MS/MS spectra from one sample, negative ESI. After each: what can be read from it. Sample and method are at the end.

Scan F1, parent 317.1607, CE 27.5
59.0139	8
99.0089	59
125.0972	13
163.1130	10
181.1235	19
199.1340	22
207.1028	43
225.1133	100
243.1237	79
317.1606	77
The ion is C15H25O7-.
Annotated peaks: 59.0139 C2H3O2-; 99.0089 C4H3O3-; 125.0972 C8H13O-; 163.1130 C11H15O-; 181.1235 C11H17O2-; 199.1340 C11H19O3-; 207.1028 C12H15O3-; 225.1133 C12H17O4-; 243.1237 C12H19O5-; 317.1606 C15H25O7- precursor

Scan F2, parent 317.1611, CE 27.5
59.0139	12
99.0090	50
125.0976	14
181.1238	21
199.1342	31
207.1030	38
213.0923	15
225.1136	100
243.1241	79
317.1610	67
The ion is C15H25O7-.
Annotated peaks: 59.0139 C2H3O2-; 99.0090 C4H3O3-; 125.0976 C8H13O-; 181.1238 C11H17O2-; 199.1342 C11H19O3-; 207.1030 C12H15O3-; 213.0923 C14H13O2-; 225.1136 C12H17O4-; 243.1241 C12H19O5-; 317.1610 C15H25O7- precursor

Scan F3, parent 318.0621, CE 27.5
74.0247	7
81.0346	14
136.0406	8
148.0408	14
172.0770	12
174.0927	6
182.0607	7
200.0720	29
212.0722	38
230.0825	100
Ion formula probably C15H12NO7-.
Annotated peaks: 74.0247 C2H4NO2-; 81.0346 C5H5O-; 136.0406 C7H6NO2-; 148.0408 C8H6NO2-; 172.0770 C11H10NO-; 182.0607 C12H8NO-; 200.0720 C12H10NO2-; 212.0722 C13H10NO2-; 230.0825 C13H12NO3-

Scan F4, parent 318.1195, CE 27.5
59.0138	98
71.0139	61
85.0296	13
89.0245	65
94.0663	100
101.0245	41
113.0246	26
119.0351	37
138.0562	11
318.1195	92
The ion is C13H20NO8-.
Annotated peaks: 59.0138 C2H3O2-; 71.0139 C3H3O2-; 85.0296 C4H5O2-; 89.0245 C3H5O3-; 94.0663 C6H8N-; 101.0245 C4H5O3-; 113.0246 C5H5O3-; 119.0351 C4H7O4-; 138.0562 C7H8NO2-; 318.1195 C13H20NO8- precursor

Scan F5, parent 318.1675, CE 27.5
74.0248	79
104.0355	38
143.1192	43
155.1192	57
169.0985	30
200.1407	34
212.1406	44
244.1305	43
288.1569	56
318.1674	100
The ion is C13H24N3O6-.
Annotated peaks: 74.0248 C2H4NO2-; 104.0355 C3H6NO3-; 143.1192 C7H15N2O-; 155.1192 C8H15N2O-; 169.0985 C8H13N2O2-; 200.1407 C9H18N3O2-; 212.1406 C10H18N3O2-; 244.1305 C10H18N3O4-; 288.1569 C12H22N3O5-; 318.1674 C13H24N3O6- precursor

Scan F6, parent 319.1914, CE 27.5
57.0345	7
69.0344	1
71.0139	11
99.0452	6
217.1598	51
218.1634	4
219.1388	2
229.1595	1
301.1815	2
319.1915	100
Likely formula C19H28O4 ([M-H]-, ion C19H27O4-).
Candidates for C19H28O4 [M-H]-, with the chance of each: CC1(C)OCC(CCCCCCC(=O)O)C(c2ccccc2)O1 11%; something else 89%
Annotated peaks: 57.0345 C3H5O-; 71.0139 C3H3O2-; 99.0452 C5H7O2-; 217.1598 C15H21O-; 301.1815 C19H25O3-; 319.1915 C19H27O4- precursor

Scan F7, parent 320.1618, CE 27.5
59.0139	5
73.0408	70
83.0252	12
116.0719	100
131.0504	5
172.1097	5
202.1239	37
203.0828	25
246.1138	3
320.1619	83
The ion is C16H22N3O4-.
Annotated peaks: 59.0139 C2H3O2-; 73.0408 C2H5N2O-; 83.0252 C3H3N2O-; 116.0719 C5H10NO2-; 131.0504 C9H7O-; 172.1097 C7H14N3O2-; 202.1239 C13H16NO-; 203.0828 C11H11N2O2-; 320.1619 C16H22N3O4- precursor

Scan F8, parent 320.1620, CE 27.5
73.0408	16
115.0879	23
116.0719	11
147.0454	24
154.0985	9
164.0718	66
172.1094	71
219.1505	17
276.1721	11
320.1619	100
The ion is C16H22N3O4-.
Annotated peaks: 73.0408 C2H5N2O-; 115.0879 C5H11N2O-; 116.0719 C5H10NO2-; 147.0454 C9H7O2-; 154.0985 C7H12N3O-; 164.0718 C9H10NO2-; 172.1094 C7H14N3O2-; 219.1505 C13H19N2O-; 276.1721 C15H22N3O2-; 320.1619 C16H22N3O4- precursor

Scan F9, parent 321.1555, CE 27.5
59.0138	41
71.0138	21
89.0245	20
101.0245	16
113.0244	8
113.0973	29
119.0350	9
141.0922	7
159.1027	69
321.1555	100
Likely formula C14H26O8 ([M-H]-, ion C14H25O8-). Likely class: Fatty Acyls.
Candidates for C14H26O8 [M-H]-, with the chance of each: CCCCCCC(OC1OC(CO)C(O)C(O)C1O)C(=O)O (in silico) 16%; something else 84%
Annotated peaks: 59.0138 C2H3O2-; 71.0138 C3H3O2-; 89.0245 C3H5O3-; 101.0245 C4H5O3-; 113.0244 C5H5O3-; 113.0973 C7H13O-; 119.0350 C4H7O4-; 141.0922 C8H13O2-; 159.1027 C8H15O3-; 321.1555 C14H25O8- precursor

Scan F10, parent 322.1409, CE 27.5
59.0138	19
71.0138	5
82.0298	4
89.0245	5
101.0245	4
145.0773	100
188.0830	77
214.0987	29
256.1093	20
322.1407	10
Likely formula C15H21N3O5 ([M-H]-, ion C15H20N3O5-).
Annotated peaks: 59.0138 C2H3O2-; 71.0138 C3H3O2-; 89.0245 C3H5O3-; 101.0245 C4H5O3-; 145.0773 C9H9N2-; 188.0830 C10H10N3O-; 214.0987 C12H12N3O-; 256.1093 C14H14N3O2-; 322.1407 C15H20N3O5- precursor

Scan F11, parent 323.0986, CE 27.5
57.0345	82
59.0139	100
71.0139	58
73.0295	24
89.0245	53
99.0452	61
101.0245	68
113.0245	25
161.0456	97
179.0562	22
The ion is C12H19O10-.
Annotated peaks: 57.0345 C3H5O-; 59.0139 C2H3O2-; 71.0139 C3H3O2-; 73.0295 C3H5O2-; 89.0245 C3H5O3-; 99.0452 C5H7O2-; 101.0245 C4H5O3-; 113.0245 C5H5O3-; 161.0456 C6H9O5-; 179.0562 C6H11O6-

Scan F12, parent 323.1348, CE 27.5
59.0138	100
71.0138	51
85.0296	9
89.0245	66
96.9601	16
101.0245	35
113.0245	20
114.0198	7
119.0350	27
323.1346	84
Likely formula C13H24O9 ([M-H]-, ion C13H23O9-).
Annotated peaks: 59.0138 C2H3O2-; 71.0138 C3H3O2-; 85.0296 C4H5O2-; 89.0245 C3H5O3-; 101.0245 C4H5O3-; 113.0245 C5H5O3-; 119.0350 C4H7O4-; 323.1346 C13H23O9- precursor

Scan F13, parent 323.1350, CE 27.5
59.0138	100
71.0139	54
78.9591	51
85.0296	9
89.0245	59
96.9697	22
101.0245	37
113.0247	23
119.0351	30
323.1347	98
Likely formula C13H24O9 ([M-H]-, ion C13H23O9-).
Annotated peaks: 59.0138 C2H3O2-; 71.0139 C3H3O2-; 85.0296 C4H5O2-; 89.0245 C3H5O3-; 101.0245 C4H5O3-; 113.0247 C5H5O3-; 119.0351 C4H7O4-; 323.1347 C13H23O9- precursor

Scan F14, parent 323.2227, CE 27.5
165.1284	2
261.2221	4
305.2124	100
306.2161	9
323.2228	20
Likely formula C19H32O4 ([M-H]-, ion C19H31O4-).
Candidates for C19H32O4 [M-H]-, with the chance of each: CCCCCC=CCC1C(O)CC(=O)C1CCCCCC(=O)O 16%; CCCCCC=CCC1C2CC(OO2)C1CCCCCC(=O)O 13%; 5-butyl-2-(7-carboxyheptyl)cyclohex-3-ene-1-carboxylic acid, CCCCC1C=CC(CCCCCCCC(=O)O)C(C(=O)O)C1 9%; O=C(O)CCCCCCCC1=C(CCCCCCCC(=O)O)C1 (in silico) 4%; something else 58%
Annotated peaks: 261.2221 C18H29O-; 305.2124 C19H29O3-; 323.2228 C19H31O4- precursor

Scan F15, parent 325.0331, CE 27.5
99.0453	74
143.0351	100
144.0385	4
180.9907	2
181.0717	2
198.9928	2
C10H14O10P- fits the precursor and fragments; [M-H]- of C10H15O10P. Structure not assigned.
Annotated peaks: 99.0453 C5H7O2-; 143.0351 C6H7O4-

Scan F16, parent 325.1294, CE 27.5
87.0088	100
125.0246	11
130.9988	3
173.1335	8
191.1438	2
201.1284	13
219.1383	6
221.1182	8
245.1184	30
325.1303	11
Likely formula C16H22O7 ([M-H]-, ion C16H21O7-).
Candidates for C16H22O7 [M-H]-, with the chance of each: C=C(C)C1CC=C(CC(C(=O)O)C(O)(CC(=O)O)C(=O)O)CC1 15%; something else 85%
Annotated peaks: 87.0088 C3H3O3-; 125.0246 C6H5O3-; 173.1335 C13H17-; 201.1284 C14H17O-; 221.1182 C13H17O3-; 245.1184 C15H17O3-; 325.1303 C16H21O7- precursor

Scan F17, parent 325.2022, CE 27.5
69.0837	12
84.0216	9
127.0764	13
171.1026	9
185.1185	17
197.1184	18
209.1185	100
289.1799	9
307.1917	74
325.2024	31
Likely formula C18H30O5 ([M-H]-, ion C18H29O5-).
Annotated peaks: 127.0764 C7H11O2-; 171.1026 C9H15O3-; 185.1185 C10H17O3-; 197.1184 C11H17O3-; 209.1185 C12H17O3-; 307.1917 C18H27O4-; 325.2024 C18H29O5- precursor

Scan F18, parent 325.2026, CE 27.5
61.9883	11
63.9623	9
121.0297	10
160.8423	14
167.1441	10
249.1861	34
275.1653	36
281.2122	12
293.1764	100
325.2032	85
The ion is C18H29O5-.
Annotated peaks: 121.0297 C7H5O2-; 167.1441 C11H19O-; 249.1861 C16H25O2-; 275.1653 C17H23O3-; 281.2122 C17H29O3-; 293.1764 C17H25O4-; 325.2032 C18H29O5- precursor

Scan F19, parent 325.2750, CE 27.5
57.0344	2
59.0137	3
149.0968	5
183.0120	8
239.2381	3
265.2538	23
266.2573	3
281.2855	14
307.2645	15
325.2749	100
The ion is C20H37O3-.
Annotated peaks: 57.0344 C3H5O-; 59.0137 C2H3O2-; 149.0968 C10H13O-; 239.2381 C16H31O-; 265.2538 C18H33O-; 281.2855 C19H37O-; 307.2645 C20H35O2-; 325.2749 C20H37O3- precursor

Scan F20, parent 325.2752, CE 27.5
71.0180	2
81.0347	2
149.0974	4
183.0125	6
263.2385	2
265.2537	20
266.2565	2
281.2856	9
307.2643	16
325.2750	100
The ion is C20H37O3-.
Annotated peaks: 81.0347 C5H5O-; 149.0974 C10H13O-; 263.2385 C18H31O-; 265.2537 C18H33O-; 281.2856 C19H37O-; 307.2643 C20H35O2-; 325.2750 C20H37O3- precursor
